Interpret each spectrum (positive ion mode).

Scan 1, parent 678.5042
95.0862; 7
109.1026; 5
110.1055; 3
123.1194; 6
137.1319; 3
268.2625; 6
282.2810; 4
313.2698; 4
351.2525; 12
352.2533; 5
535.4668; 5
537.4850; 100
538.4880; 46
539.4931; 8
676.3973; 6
Lipid: PE 31:0 (C36H72NO8P, [M+H]+). Elutes at 514 s.
Peak assignments: 537.4850 C34H65O4+; 351.2525 C21H35O4+; 268.2625 C17H34NO+; 109.1026 C8H13+; 95.0862 C7H11+

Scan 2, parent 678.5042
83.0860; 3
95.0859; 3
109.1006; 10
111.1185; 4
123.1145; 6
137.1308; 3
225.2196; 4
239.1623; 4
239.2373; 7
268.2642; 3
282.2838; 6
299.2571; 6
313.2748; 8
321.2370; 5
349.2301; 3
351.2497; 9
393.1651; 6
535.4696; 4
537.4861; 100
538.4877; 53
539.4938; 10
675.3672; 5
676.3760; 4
PE 31:0, C36H72NO8P, [M+H]+; phosphatidylethanolamine by its class-specific fragments. Elutes at 518 s.
Peak assignments: 537.4861 C34H65O4+; 351.2497 C21H35O4+; 313.2748 C19H37O3+; 299.2571 C18H35O3+; 239.2373 C16H31O+; 239.1623 C14H23O3+; 225.2196 C15H29O+; 109.1006 C8H13+

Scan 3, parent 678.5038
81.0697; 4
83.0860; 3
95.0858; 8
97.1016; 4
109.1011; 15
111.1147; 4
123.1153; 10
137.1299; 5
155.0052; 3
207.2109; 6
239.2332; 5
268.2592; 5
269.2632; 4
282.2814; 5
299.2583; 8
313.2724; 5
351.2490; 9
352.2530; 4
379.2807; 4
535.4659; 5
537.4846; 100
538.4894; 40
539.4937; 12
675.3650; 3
phosphatidylethanolamine; PE 31:0; C36H72NO8P; [M+H]+. Sum composition; the individual chains are not resolved. Elutes at 519 s.
Peak assignments: 537.4846 C34H65O4+; 313.2724 C19H37O3+; 299.2583 C18H35O3+; 282.2814 C18H36NO+; 207.2109 C15H27+; 123.1153 C9H15+; 109.1011 C8H13+; 97.1016 C7H13+; 95.0858 C7H11+

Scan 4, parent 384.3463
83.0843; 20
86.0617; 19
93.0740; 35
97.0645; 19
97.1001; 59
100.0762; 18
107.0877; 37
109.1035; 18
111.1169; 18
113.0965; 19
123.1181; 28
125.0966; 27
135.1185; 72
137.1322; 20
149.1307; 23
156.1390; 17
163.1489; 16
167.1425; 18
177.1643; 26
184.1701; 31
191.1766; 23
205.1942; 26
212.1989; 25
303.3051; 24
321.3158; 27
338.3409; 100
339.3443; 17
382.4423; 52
C23H46NO3+; most likely C23H45NO3 as [M+H]+. No structure assigned. (p = 0.93). Elutes at 525 s.
Possible structures for C23H45NO3 [M+H]+ (probability): 23-amino-23-oxotricosanoic acid, NC(=O)CCCCCCCCCCCCCCCCCCCCCC(=O)O (0.19); not listed (0.81)
Peak assignments: 338.3409 C22H44NO+ loss of CH2O2; 321.3158 C22H41O+ loss of CH5NO2; 303.3051 C22H39+ loss of CH7NO3; 212.1989 C13H26NO+; 205.1942 C15H25+; 184.1701 C11H22NO+; 177.1643 C13H21+; 167.1425 C11H19O+; 163.1489 C12H19+; 156.1390 C9H18NO+; 149.1307 C11H17+; 137.1322 C10H17+; 135.1185 C10H15+; 125.0966 C8H13O+; 123.1181 C9H15+; 113.0965 C7H13O+; 111.1169 C8H15+; 100.0762 C5H10NO+; 97.1001 C7H13+; 97.0645 C6H9O+; 86.0617 C4H8NO+; 83.0843 C6H11+

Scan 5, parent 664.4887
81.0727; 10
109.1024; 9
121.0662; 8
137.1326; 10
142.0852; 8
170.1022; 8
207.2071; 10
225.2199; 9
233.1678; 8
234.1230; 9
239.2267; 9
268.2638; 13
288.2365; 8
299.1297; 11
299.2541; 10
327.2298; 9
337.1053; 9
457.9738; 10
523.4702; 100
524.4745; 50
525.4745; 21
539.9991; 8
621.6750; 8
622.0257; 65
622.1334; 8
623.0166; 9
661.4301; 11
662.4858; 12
Lipid: PE 30:0 (C35H70NO8P, [M+H]+). Elutes at 532 s.
Peak assignments: 523.4702 C33H63O4+; 268.2638 C17H34NO+; 234.1230 C10H21NO3P+; 225.2199 C15H29O+; 142.0852 C7H12NO2+; 137.1326 C10H17+; 121.0662 C8H9O+; 109.1024 C8H13+

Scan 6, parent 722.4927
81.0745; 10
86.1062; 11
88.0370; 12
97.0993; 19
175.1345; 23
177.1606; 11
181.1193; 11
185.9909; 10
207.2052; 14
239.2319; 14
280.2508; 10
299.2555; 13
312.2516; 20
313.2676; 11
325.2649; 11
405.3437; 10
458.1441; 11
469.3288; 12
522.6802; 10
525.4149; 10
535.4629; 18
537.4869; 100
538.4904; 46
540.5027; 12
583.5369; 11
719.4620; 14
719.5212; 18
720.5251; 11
Fragments are those of a phosphatidylserine. Mass fits PS 31:0, C37H72NO10P, as [M+H]+. Elutes at 536 s.
Peak assignments: 583.5369 C36H71O5+; 540.5027 C33H66NO4+; 537.4869 C34H65O4+; 525.4149 C31H57O6+; 469.3288 C23H50O7P+; 312.2516 C18H34NO3+; 299.2555 C18H35O3+; 175.1345 C9H19O3+

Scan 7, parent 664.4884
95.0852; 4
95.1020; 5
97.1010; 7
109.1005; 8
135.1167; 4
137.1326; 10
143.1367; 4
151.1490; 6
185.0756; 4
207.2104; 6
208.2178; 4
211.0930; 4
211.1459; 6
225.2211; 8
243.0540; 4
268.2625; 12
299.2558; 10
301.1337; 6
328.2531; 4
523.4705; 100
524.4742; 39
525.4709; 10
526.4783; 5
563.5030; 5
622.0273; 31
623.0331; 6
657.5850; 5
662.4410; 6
Lipid: PE 30:0 (C35H70NO8P, [M+H]+). Elutes at 546 s.
Peak assignments: 523.4705 C33H63O4+; 299.2558 C18H35O3+; 268.2625 C17H34NO+; 225.2211 C15H29O+; 207.2104 C15H27+; 151.1490 C11H19+; 137.1326 C10H17+; 109.1005 C8H13+; 97.1010 C7H13+; 95.0852 C7H11+

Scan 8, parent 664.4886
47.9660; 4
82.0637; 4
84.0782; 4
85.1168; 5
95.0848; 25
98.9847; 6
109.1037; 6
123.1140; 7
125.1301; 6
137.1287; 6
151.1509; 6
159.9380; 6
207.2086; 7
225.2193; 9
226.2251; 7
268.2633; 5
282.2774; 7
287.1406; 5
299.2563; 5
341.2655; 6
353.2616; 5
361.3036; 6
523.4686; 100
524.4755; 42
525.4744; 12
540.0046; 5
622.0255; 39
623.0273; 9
[M+H]+ of PE 30:0, C35H70NO8P (rule-based lipid annotation). Elutes at 548 s.
Peak assignments: 523.4686 C33H63O4+; 341.2655 C20H37O4+; 299.2563 C18H35O3+; 282.2774 C18H36NO+; 268.2633 C17H34NO+; 225.2193 C15H29O+; 207.2086 C15H27+; 98.9847 H4O4P+; 95.0848 C7H11+; 82.0637 C5H8N+

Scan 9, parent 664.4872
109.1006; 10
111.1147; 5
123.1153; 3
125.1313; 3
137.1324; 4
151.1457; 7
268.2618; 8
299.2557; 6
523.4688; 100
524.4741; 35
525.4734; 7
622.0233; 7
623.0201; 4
Level 3: PE 30:0 | C35H70NO8P | [M+H]+. Elutes at 569 s.
Peak assignments: 523.4688 C33H63O4+; 299.2557 C18H35O3+; 268.2618 C17H34NO+; 109.1006 C8H13+

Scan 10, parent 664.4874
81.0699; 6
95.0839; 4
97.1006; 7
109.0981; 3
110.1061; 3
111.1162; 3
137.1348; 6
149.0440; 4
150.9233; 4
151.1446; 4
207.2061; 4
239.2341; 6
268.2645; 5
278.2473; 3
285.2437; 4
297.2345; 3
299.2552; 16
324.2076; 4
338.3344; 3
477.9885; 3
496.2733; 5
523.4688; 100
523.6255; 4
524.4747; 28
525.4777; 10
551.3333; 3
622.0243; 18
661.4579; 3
Lipid: PE 30:0 (C35H70NO8P, [M+H]+). Elutes at 580 s.
Peak assignments: 523.4688 C33H63O4+; 299.2552 C18H35O3+; 285.2437 C17H33O3+; 268.2645 C17H34NO+; 97.1006 C7H13+; 81.0699 C6H9+

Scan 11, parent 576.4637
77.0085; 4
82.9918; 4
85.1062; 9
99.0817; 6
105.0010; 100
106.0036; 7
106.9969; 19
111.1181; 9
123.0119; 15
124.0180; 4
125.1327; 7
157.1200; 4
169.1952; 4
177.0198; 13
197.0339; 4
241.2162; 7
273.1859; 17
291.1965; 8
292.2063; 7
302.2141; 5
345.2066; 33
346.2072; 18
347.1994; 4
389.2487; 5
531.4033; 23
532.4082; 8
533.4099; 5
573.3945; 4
C32H66NO5S+; most likely C32H62O5S as [M+NH4]+. No structure assigned. Likely class: Carboxylic acids and derivatives. (p = 0.94). Elutes at 620 s.
Peak assignments: 531.4033 C30H59O5S+ loss of C2H7N; 241.2162 C15H29O2+; 169.1952 C12H25+; 125.1327 C9H17+; 123.0119 C3H7O3S+; 111.1181 C8H15+; 105.0010 C3H5O2S+; 99.0817 C6H11O+

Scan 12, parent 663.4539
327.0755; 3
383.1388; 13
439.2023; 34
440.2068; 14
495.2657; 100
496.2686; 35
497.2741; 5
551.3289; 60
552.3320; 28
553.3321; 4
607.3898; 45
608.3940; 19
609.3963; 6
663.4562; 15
C42H63O4P, seen as [M+H]+. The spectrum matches Tris(2,4-di-tert-butylphenyl)phosphate, CC(C)(C)c1ccc(OP(=O)(Oc2ccc(C(C)(C)C)cc2C(C)(C)C)Oc2ccc(C(C)(C)C)cc2C(C)(C)C)c(C(C)(C)C)c1 (MSI level 2). Regioisomers cannot be ruled out by MS2. Elutes at 693 s.
Peak assignments: 663.4562 C42H64O4P+ (precursor); 607.3898 C38H56O4P+ loss of C4H8; 551.3289 C34H48O4P+; 495.2657 C30H40O4P+; 439.2023 C26H32O4P+; 383.1388 C22H24O4P+; 327.0755 C18H16O4P+

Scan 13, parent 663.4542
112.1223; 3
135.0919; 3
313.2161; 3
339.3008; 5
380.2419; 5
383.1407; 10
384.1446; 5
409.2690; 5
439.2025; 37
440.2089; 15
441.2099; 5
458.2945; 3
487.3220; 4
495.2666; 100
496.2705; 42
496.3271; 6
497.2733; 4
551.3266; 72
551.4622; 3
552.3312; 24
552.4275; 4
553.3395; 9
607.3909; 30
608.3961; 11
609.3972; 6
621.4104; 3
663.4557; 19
[M+H]+ of Tris(2,4-di-tert-butylphenyl)phosphate (C42H63O4P); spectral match. CC(C)(C)c1ccc(OP(=O)(Oc2ccc(C(C)(C)C)cc2C(C)(C)C)Oc2ccc(C(C)(C)C)cc2C(C)(C)C)c(C(C)(C)C)c1 A positional isomer or stereoisomer could give the same spectrum. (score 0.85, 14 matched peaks). Elutes at 695 s.
Peak assignments: 663.4557 C42H64O4P+ (precursor); 607.3909 C38H56O4P+ loss of C4H8; 553.3395 C34H50O4P+; 551.3266 C34H48O4P+; 495.2666 C30H40O4P+; 439.2025 C26H32O4P+; 383.1407 C22H24O4P+

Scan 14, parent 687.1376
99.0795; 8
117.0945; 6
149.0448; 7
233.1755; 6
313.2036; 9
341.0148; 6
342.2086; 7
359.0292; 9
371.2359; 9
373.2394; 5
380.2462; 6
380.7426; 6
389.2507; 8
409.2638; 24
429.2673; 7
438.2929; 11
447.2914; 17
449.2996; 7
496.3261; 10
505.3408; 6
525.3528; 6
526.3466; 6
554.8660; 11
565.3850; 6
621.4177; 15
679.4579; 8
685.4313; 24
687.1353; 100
Unknown. Elutes at 729 s.

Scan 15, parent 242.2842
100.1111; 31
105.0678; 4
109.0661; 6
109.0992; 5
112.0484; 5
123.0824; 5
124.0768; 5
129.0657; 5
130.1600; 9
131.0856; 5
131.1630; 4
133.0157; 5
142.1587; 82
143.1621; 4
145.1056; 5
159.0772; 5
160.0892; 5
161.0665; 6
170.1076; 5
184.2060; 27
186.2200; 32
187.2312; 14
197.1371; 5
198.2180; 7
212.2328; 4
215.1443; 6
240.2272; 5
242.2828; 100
The ion is C16H36N+. Likely class: Organonitrogen compounds. (p = 0.99). Elutes at 840 s.
Peak assignments: 242.2828 C16H36N+ (precursor); 186.2200 C12H28N+ loss of C4H8; 184.2060 C12H26N+ loss of C4H10; 142.1587 C9H20N+; 130.1600 C8H20N+; 100.1111 C6H14N+

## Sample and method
Source given for the study: environmental samples
MS platform: maXis
Study design: Bacteria isolated from several cave sites were profiled by untargeted LC-MS/MS metabolomics. Samples were run on multi-well plates together with blank and wash runs.
Preparation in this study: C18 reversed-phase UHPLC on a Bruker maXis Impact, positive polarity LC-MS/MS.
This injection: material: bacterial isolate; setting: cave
Dataset: Cave Bacteria Metabolic Profiling
Tags: Cave Bacteria
